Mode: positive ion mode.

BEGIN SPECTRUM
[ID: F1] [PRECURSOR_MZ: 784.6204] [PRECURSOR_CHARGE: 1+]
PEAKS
393.3362  100 "C25H45O3+"
395.3520  70 "C25H47O3+"
421.3675  37 "C27H49O3+"
184.0732  31 "C5H15NO4P+"
392.2923  16 "C20H43NO4P+"
390.2766  11 "C20H41NO4P+"
95.0856  10 "C7H11+"
294.3152  9 "C20H40N+"
339.2892  7 "C21H39O3+"
109.1013  7 "C8H13+"
97.1013  6 "C7H13+"
364.2610  6 "C18H39NO4P+"
121.1012  5 "C9H13+"
292.3002  5 "C20H38N+"
135.1168  4 "C10H15+"
123.1168  4 "C9H15+"
END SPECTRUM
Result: The ion is C45H87NO7P+. Likely class: Glycerophospholipids. Retention time: 3839 s.

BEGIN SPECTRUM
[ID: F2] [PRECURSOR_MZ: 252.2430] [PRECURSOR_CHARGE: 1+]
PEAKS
140.1434  100 "C9H18N+"
153.1386  44 "C9H17N2+ (loss of C6H13N)"
195.1854  16 "C12H23N2+ (loss of C3H7N)"
252.2440  9 "C15H30N3+ precursor"
180.1744  8 "C12H22N+ (loss of C3H8N2)"
138.1276  6 "C9H16N+"
98.0966  5 "C6H12N+"
155.1541  4 "C9H19N2+ (loss of C6H11N)"
END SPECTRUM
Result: Ion C15H30N3+, likely [M+H]+ of C15H29N3; structure open. Retention time: 3772 s.

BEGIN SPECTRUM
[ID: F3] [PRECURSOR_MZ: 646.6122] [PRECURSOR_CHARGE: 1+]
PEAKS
264.2686  100 "C18H34N+"
109.1013  41 "C8H13+"
628.5926  40
123.1170  33 "C9H15+"
95.0855  29 "C7H11+"
287.2375  27 "C20H31O+"
288.2418  20
121.1014  20 "C9H13+"
97.1009  18 "C7H13+"
282.2805  18 "C18H36NO+"
394.3687  16 "C25H48NO2+"
137.1318  15 "C10H17+"
111.1172  14 "C8H15+"
434.4789  12
628.6783  12
610.5891  11 "C42H76NO+ (loss of 2 H2O)"
511.4838  11
391.3206  11 "C25H43O3+"
245.2258  11 "C18H29+"
331.3410  10
151.1477  10 "C11H19+"
203.1803  10 "C15H23+"
309.3254  10
364.3976  9
443.3372  9
374.3942  9
501.0605  8
348.2088  8
END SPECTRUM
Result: Lipid: Cer 18:1;O2/24:2 (C42H79NO3, [M+H]+). Double-bond positions are not determined. Retention time: 3764 s.

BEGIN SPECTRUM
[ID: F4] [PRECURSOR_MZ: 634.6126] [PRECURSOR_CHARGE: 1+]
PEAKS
95.0857  100 "C7H11+"
109.1013  89 "C8H13+"
616.6433  88
264.2687  75 "C18H34N+"
123.1171  72 "C9H15+"
97.1015  66 "C7H13+"
368.3874  57 "C24H50NO+"
284.2945  48 "C18H38NO+"
111.1173  45 "C8H15+"
340.3543  41
121.1013  35 "C9H13+"
534.5197  32 "C39H66+•"
266.2857  28 "C18H36N+"
312.3279  26 "C20H42NO+"
282.2785  23 "C18H36NO+"
184.0723  23
137.0959  22 "C9H13O+"
137.1335  21 "C10H17+"
124.1178  19
555.3602  18
395.4690  17
106.9178  17
164.0035  17
447.8110  16
216.0428  15
557.5312  15 "C38H69O2+ (loss of C3H11NO)"
91.9139  15
500.3315  15
END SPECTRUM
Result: Fragments are those of a ceramide. Mass fits Cer 18:1;O2/23:1, C41H79NO3, as [M+H]+. Retention time: 3800 s.

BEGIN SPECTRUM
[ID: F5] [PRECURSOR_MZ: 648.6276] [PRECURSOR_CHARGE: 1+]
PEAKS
648.6293  100 "C42H82NO3+ precursor"
300.2903  59 "C18H38NO2+"
282.2798  42 "C18H36NO+"
264.2691  40 "C18H34N+"
265.2538  19 "C18H33O+"
630.6191  15 "C42H80NO2+ (loss of H2O)"
301.2938  7
252.2690  5 "C17H34N+"
283.2830  5
349.3473  5 "C24H45O+"
95.0858  5 "C7H11+"
631.6230  5
97.1015  4 "C7H13+"
109.1014  4 "C8H13+"
123.1171  2 "C9H15+"
END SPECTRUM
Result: Lipid: Cer 18:1;O2/24:1 (C42H81NO3, [M+H]+). Retention time: 3791 s.

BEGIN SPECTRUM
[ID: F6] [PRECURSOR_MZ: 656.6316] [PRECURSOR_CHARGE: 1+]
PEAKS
264.2687  100 "C18H34N+"
282.2794  21 "C18H36NO+"
292.3000  18 "C20H38N+"
252.2687  13 "C17H34N+"
290.2844  8 "C20H36N+"
656.6285  4 "C44H82NO2+ precursor"
END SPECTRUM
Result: Fragments are those of a ceramide. Mass fits Cer 18:1;O2/26:2, C44H83NO3, as [M+H-H2O]+. Retention time: 3875 s.

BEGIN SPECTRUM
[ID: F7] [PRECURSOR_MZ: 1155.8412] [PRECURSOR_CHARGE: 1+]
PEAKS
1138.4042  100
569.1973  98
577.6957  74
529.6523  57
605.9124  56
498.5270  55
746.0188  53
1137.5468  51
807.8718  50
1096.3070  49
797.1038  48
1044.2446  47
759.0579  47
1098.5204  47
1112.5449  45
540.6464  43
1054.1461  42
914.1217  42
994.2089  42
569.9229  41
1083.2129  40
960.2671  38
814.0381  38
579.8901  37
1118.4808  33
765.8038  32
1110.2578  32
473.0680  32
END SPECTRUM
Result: Unassigned. Retention time: 3771 s.

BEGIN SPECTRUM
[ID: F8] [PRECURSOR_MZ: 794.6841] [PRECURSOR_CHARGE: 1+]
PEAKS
264.2690  100 "C18H34N+"
252.2689  14 "C17H34N+"
282.2797  12 "C18H36NO+"
292.3004  6 "C20H38N+"
END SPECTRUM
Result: Ion C48H92NO7+, likely [M+H-H2O]+ of C48H93NO8; structure open. Retention time: 3839 s.

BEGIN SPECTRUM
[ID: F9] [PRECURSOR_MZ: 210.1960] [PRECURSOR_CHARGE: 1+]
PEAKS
153.1386  100 "C9H17N2+ (loss of C3H7N)"
138.1277  48 "C9H16N+ (loss of C3H8N2)"
98.0965  21 "C6H12N+"
210.1957  19 "C12H24N3+ precursor"
113.1074  11 "C6H13N2+ (loss of C6H11N)"
193.1695  10 "C12H21N2+ (loss of NH3)"
148.1121  6
96.0809  4 "C6H10N+"
150.0911  4
END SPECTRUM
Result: Ion C12H24N3+, likely [M+H]+ of C12H23N3; structure open. Retention time: 3857 s.

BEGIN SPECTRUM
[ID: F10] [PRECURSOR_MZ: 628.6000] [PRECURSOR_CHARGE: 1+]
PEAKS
264.2686  100 "C18H34N+"
262.2531  22 "C18H32N+"
282.2793  20 "C18H36NO+"
252.2686  11 "C17H34N+"
628.6029  11 "C42H78NO2+ precursor"
610.5928  5 "C42H76NO+ (loss of H2O)"
280.2636  5 "C18H34NO+"
END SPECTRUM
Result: Level 3: Cer 18:1;O2/24:2 | C42H79NO3 | [M+H-H2O]+. Double-bond positions are not determined. Retention time: 3761 s.

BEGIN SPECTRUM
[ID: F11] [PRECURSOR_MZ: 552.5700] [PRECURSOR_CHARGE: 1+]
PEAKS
534.5601  100 "C36H72NO+ (loss of H2O)"
285.2984  15
284.2952  13 "C18H38NO+"
267.2684  8 "C18H35O+"
253.2526  8 "C17H33O+"
296.3310  7 "C20H42N+"
270.3156  5 "C18H40N+"
300.3263  4 "C19H42NO+"
END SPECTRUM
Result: Ion C36H74NO2+, likely [M+H]+ of C36H73NO2; structure open. Retention time: 3758 s.
Ranked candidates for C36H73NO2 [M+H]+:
  N-(1-hydroxyoctadecan-2-yl)octadecanamide, CCCCCCCCCCCCCCCCCC(=O)NC(CO)CCCCCCCCCCCCCCCC (8%)
  CCCCCCCCCCCCCCCCCCNC(CO)C(=O)CCCCCCCCCCCCCCC (in silico) (6%)
  other (86%)

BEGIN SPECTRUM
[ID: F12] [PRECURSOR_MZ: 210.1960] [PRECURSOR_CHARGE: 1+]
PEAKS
153.1385  100 "C9H17N2+ (loss of C3H7N)"
138.1277  43 "C9H16N+ (loss of C3H8N2)"
98.0965  19 "C6H12N+"
210.1958  15 "C12H24N3+ precursor"
113.1074  14 "C6H13N2+ (loss of C6H11N)"
193.1699  9 "C12H21N2+ (loss of NH3)"
96.0809  6 "C6H10N+"
150.1278  5 "C10H16N+ (loss of C2H8N2)"
150.0914  4
END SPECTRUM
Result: Ion C12H24N3+, likely [M+H]+ of C12H23N3; structure open. Retention time: 3794 s.

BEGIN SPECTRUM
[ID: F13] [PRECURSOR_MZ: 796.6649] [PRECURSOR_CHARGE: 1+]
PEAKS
264.2687  100 "C18H34N+"
252.2686  20 "C17H34N+"
184.0733  17
616.6029  11 "C41H78NO2+"
282.2793  9 "C18H36NO+"
618.6175  6 "C41H80NO2+"
164.0083  4
END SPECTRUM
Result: [M+H]+ of HexCer 18:1;O2/23:1, C47H89NO8 (rule-based lipid annotation). Double-bond positions are not determined. Retention time: 3744 s.

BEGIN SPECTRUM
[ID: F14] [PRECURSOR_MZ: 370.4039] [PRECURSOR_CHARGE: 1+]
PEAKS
370.4049  100 "C24H52NO+ precursor"
282.3158  60 "C19H40N+ (loss of C5H12O)"
300.3262  45 "C19H42NO+ (loss of C5H10)"
283.3235  10
284.3314  5 "C19H42N+ (loss of C5H10O)"
END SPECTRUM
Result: The ion is C24H52NO+. Likely class: Organonitrogen compounds. Retention time: 3856 s.

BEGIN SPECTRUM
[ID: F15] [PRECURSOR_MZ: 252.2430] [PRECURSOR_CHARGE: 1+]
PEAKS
140.1434  100 "C9H18N+"
153.1385  46 "C9H17N2+ (loss of C6H13N)"
195.1853  15 "C12H23N2+ (loss of C3H7N)"
252.2443  12 "C15H30N3+ precursor"
180.1745  10 "C12H22N+ (loss of C3H8N2)"
138.1277  7 "C9H16N+"
98.0965  5 "C6H12N+"
END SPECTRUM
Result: Ion C15H30N3+, likely [M+H]+ of C15H29N3; structure open. Retention time: 3870 s.

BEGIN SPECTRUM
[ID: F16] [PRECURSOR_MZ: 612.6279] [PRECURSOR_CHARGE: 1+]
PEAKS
612.6296  100 "C39H82NO3+ precursor"
398.3994  66 "C25H52NO2+"
426.4306  62 "C27H56NO2+"
370.3677  42 "C23H48NO2+"
342.3365  30 "C21H44NO2+"
352.3933  14 "C24H50N+"
324.3621  12 "C22H46N+"
380.4244  11 "C26H54N+"
578.6226  10
296.3312  10 "C20H42N+"
594.6181  7 "C39H80NO2+ (loss of H2O)"
556.3994  6
412.4150  5 "C26H54NO2+"
440.4463  5 "C28H58NO2+"
328.3576  5 "C21H46NO+"
384.3840  5 "C24H50NO2+"
356.3853  4
300.3263  4 "C19H42NO+"
454.4623  3 "C29H60NO2+"
357.0673  3
267.2693  3 "C18H35O+"
295.2994  3 "C20H39O+"
239.2363  3 "C16H31O+"
END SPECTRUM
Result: Ion formula probably C39H82NO3+. Retention time: 3805 s.

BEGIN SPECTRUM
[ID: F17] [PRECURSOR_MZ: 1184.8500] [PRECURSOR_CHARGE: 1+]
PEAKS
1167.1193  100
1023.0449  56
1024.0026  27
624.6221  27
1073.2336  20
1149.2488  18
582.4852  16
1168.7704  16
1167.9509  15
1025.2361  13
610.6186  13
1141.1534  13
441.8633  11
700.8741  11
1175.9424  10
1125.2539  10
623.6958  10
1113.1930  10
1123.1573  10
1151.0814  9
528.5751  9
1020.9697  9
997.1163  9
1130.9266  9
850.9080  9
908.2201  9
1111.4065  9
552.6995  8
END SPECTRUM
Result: No confident match or formula. Retention time: 3788 s.

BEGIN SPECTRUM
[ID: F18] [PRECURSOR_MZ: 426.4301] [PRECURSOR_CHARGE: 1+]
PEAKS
395.3884  100 "C26H51O2+ (loss of CH5N)"
324.3625  11 "C22H46N+"
END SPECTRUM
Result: Ion C27H56NO2+, likely [M+H]+ of C27H55NO2; structure open. Likely class: Fatty Acyls. Retention time: 3768 s.

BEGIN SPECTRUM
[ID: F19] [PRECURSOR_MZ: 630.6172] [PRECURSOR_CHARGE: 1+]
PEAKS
264.2689  100 "C18H34N+"
265.2722  70
282.2795  23 "C18H36NO+"
283.2827  16
252.2688  13 "C17H34N+"
253.2722  8
613.6115  5
630.6163  5 "C42H80NO2+ precursor"
95.0857  4 "C7H11+"
END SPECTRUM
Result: Cer 18:1;O2/24:1, C42H81NO3, [M+H-H2O]+; ceramide by its class-specific fragments. Retention time: 3851 s.

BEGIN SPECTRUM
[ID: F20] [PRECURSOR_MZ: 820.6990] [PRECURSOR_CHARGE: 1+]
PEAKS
264.2688  100 "C18H34N+"
292.3002  42 "C20H38N+"
282.2794  12 "C18H36NO+"
252.2687  12 "C17H34N+"
642.6553  7 "C44H84NO+"
280.3000  5 "C19H38N+"
310.3107  4 "C20H40NO+"
END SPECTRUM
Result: Ion C50H94NO7+, likely [M+H-H2O]+ of C50H95NO8; structure open. Likely class: Sphingolipids. Retention time: 3833 s.

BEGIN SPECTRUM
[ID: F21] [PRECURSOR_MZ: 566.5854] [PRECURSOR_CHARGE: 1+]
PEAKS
267.2682  100 "C18H35O+"
300.3260  31 "C19H42NO+"
566.5771  19
282.3156  16 "C19H40N+"
548.5757  11 "C37H74NO+ (loss of H2O)"
END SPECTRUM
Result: Ion C37H76NO2+, likely [M+H]+ of C37H75NO2; structure open. Retention time: 3841 s.

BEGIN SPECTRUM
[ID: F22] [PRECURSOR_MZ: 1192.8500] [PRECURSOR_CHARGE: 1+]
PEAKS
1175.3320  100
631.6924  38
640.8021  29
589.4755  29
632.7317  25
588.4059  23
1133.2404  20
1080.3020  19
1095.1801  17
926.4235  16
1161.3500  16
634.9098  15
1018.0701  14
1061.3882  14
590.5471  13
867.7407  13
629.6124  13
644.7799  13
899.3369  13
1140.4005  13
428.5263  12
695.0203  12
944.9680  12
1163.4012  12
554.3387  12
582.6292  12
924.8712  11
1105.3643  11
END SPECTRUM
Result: Unknown. Retention time: 3843 s.

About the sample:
Source: Homo sapiens
Mass spectrometer: LTQ Orbitrap Velos
Preparation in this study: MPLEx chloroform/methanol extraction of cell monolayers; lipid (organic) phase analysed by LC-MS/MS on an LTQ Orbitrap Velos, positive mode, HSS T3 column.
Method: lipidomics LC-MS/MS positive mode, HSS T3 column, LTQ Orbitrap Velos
Treatment: icMERS-CoV infection
Time: 12 h
Material: primary human airway epithelial cells
Dataset: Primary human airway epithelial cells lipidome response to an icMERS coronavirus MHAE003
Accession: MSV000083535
